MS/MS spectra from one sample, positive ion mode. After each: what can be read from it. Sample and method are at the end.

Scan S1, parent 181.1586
peakList = [(69.0702,10,"C5H9+"),(71.0495,9,"C4H7O+"),(81.0701,23,"C6H9+"),(93.0700,15,"C7H9+ (loss of C5H12O)"),(95.0856,21,"C7H11+ (loss of C5H10O)"),(97.0649,24,"C6H9O+ (loss of C6H12)"),(107.0855,15,"C8H11+ (loss of C4H10O)"),(111.0805,33,"C7H11O+ (loss of C5H10)"),(121.1012,30,"C9H13+ (loss of C3H8O)"),(181.1587,100,"C12H21O+ (precursor)")]
Call: The ion is C12H21O+. It comes off at 10.6 min.

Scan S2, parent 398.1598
peakList = [(115.0389,6,"C5H7O3+"),(153.0547,7,"C8H9O3+"),(167.0706,6,"C9H11O3+"),(168.0783,29,"C9H12O3+•"),(174.1042,6,"C12H14O+•"),(203.1065,14,"C13H15O2+"),(262.1202,9,"C15H18O4+•"),(369.1570,11,"C21H23NO5+•"),(370.1651,13,"C21H24NO5+ (loss of CO)"),(398.1599,100,"C22H24NO6+ (precursor)")]
Call: Neutral formula C22H23NO6 ([M+H]+); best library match 2-methoxy-3,5-dimethyl-6-[(4Z)-4-[(E)-2-methyl-3-(4-nitrophenyl)prop-2-enylidene]oxolan-2-yl]pyran-4-one, SMILES COc1oc(C2CC(=CC(C)=Cc3ccc([N+](=O)[O-])cc3)CO2)c(C)c(=O)c1C. No standard was run, so an isomer is possible. Belongs to Benzenoids > Benzene and substituted derivatives. It comes off at 10.6 min.

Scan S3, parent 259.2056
peakList = [(105.0699,38,"C8H9+"),(119.0854,13,"C9H11+"),(131.0855,15,"C10H11+"),(133.1012,14,"C10H13+"),(157.1012,20,"C12H13+"),(161.1324,24,"C12H17+ (loss of C6H10O)"),(171.1166,20,"C13H15+ (loss of C5H12O)"),(175.1483,13,"C13H19+ (loss of C5H8O)"),(241.1952,46,"C18H25+ (loss of H2O)"),(259.2055,100,"C18H27O+ (precursor)")]
Call: The ion is C18H27O+. Class: Fatty Acyls. It comes off at 10.5 min.

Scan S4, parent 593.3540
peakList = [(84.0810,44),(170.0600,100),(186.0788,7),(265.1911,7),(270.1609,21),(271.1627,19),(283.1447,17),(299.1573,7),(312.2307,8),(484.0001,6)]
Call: No confident match or formula. It comes off at 10.6 min.

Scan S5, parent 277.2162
peakList = [(67.0547,21,"C5H7+"),(81.0699,25,"C6H9+"),(93.0700,33,"C7H9+"),(107.0855,23,"C8H11+"),(121.1015,24,"C9H13+"),(133.1012,24,"C10H13+"),(147.1164,27,"C11H15+"),(207.1383,22,"C13H19O2+ (loss of C5H10)"),(217.1947,31,"C16H25+ (loss of C2H4O2)"),(277.2162,100,"C18H29O2+ (precursor)")]
Call: The ion is C18H29O2+. It comes off at 10.5 min.

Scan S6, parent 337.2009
peakList = [(69.0702,37,"C5H9+"),(83.0857,19,"C6H11+"),(93.0699,17,"C7H9+"),(97.1012,21,"C7H13+"),(107.0855,28,"C8H11+"),(139.0390,16,"C7H7O3+"),(157.0496,33,"C7H9O4+"),(163.1481,65,"C12H19+"),(181.1587,100,"C12H21O+"),(319.1905,15,"C19H27O4+ (loss of H2O)")]
Call: The ion is C19H29O5+. It comes off at 10.6 min.

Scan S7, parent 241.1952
peakList = [(117.0698,6,"C9H9+"),(131.0853,8,"C10H11+"),(143.0856,7,"C11H11+ (loss of C7H14)"),(145.1010,6,"C11H13+ (loss of C7H12)"),(157.1013,15,"C12H13+ (loss of C6H12)"),(159.1176,9,"C12H15+ (loss of C6H10)"),(171.1169,28,"C13H15+ (loss of C5H10)"),(185.1324,16,"C14H17+ (loss of C4H8)"),(199.1477,13,"C15H19+ (loss of C3H6)"),(241.1951,100,"C18H25+ (precursor)")]
Call: The ion is C18H25+. It comes off at 10.6 min.

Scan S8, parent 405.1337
peakList = [(233.1174,26),(303.1017,23,"C20H15O3+"),(319.0969,26,"C20H15O4+ (loss of C4H6O2)"),(331.0960,20,"C21H15O4+ (loss of C3H6O2)"),(344.1045,20,"C22H16O4+•"),(346.1196,21,"C22H18O4+•"),(359.2581,31),(361.1439,55,"C23H21O4+ (loss of CO2)"),(377.1383,95,"C23H21O5+ (loss of CO)"),(405.1331,100,"C24H21O6+ (precursor)")]
Call: The ion is C24H21O6+. It comes off at 10.9 min.

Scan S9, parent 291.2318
peakList = [(81.0701,31,"C6H9+"),(93.0699,49,"C7H9+"),(119.0856,40,"C9H11+"),(121.1012,27,"C9H13+"),(133.1012,45,"C10H13+"),(147.1170,35,"C11H15+"),(217.1953,100,"C16H25+ (loss of C3H6O2)"),(241.1951,30,"C18H25+ (loss of CH6O2)"),(259.2059,48,"C18H27O+ (loss of CH4O)"),(291.2318,85,"C19H31O2+ (precursor)")]
Call: The ion is C19H31O2+. It comes off at 10.5 min.

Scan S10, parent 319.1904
peakList = [(69.0702,8,"C5H9+"),(93.0699,29,"C7H9+"),(95.0855,9,"C7H11+"),(107.0855,47,"C8H11+"),(121.1011,16,"C9H13+"),(157.0497,9,"C7H9O4+"),(159.0288,10),(163.1481,100,"C12H19+"),(301.1798,20,"C19H25O3+ (loss of H2O)"),(319.1908,11,"C19H27O4+ (precursor)")]
Call: The ion is C19H27O4+. It comes off at 10.7 min.

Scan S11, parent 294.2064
peakList = [(81.0700,24,"C6H9+"),(95.0492,7,"C6H7O+"),(95.0855,5,"C7H11+"),(109.0648,7,"C7H9O+"),(109.1011,5,"C8H13+"),(123.1168,100,"C9H15+"),(144.1020,11,"C7H14NO2+"),(151.1118,55,"C10H15O+"),(294.2064,11,"C17H28NO3+ (precursor)")]
Call: Likely formula C17H27NO3 ([M+H]+, ion C17H28NO3+). It comes off at 10.7 min.

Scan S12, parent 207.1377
peakList = [(91.0543,5,"C7H7+"),(93.0700,6,"C7H9+"),(105.0700,10,"C8H9+"),(119.0855,6,"C9H11+ (loss of C4H8O2)"),(145.1012,8,"C11H13+ (loss of C2H6O2)"),(147.1168,100,"C11H15+ (loss of C2H4O2)"),(161.1326,8,"C12H17+ (loss of CH2O2)"),(171.1168,31,"C13H15+ (loss of 2 H2O)"),(189.1274,23,"C13H17O+ (loss of H2O)"),(207.1380,32,"C13H19O2+ (precursor)")]
Call: The ion is C13H19O2+. It comes off at 10.6 min.

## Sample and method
Mass spectrometer: Q Exactive
Study design: A library of natural product samples arranged in multi-well plates was profiled by LC-MS/MS in positive mode on a Q Exactive for GNPS spectral library building. No treatment comparison is designed.
Preparation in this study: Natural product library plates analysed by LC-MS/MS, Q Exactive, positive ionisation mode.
Material: natural product library plate
Method: Q Exactive, positive mode
Title: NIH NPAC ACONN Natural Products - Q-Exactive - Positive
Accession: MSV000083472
